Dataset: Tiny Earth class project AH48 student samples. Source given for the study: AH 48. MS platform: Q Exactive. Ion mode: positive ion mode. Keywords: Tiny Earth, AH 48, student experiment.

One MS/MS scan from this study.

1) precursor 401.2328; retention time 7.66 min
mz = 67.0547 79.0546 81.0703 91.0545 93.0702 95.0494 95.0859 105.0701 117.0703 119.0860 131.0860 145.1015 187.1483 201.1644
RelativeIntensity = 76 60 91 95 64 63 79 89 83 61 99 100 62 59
ann = [C5H7+] [C6H7+] [C6H9+] [C7H7+] [C7H9+] [C6H7O+] [C7H11+] [C8H9+] [C9H9+] [C9H11+] [C10H11+] [C11H13+] [C14H19+] [C15H21+]
Identity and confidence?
Ion formula C24H33O5+; adduct and structure open. Confidence 0.98.
Ranked candidates: Bamemacrolactin E, CC1CCCC=CC=CC(O)CC(O)C(O)C=CC=CC(O)CC=CC=CC(=O)O1 as [M+H-H2O]+: 9% | Gageomacrolactin 1, CC1CCCC=CC=CC(O)CC(O)CC2OC2C=CC(O)CC=CC=CC(=O)O1 as [M+H-H2O]+: 6% | Desacetylcinobufagin, CC12CCC(O)CC1CCC1C2CCC2(C)C(c3ccc(=O)oc3)C(O)C3OC132 as [M+H]+: 5% | something else: 80%
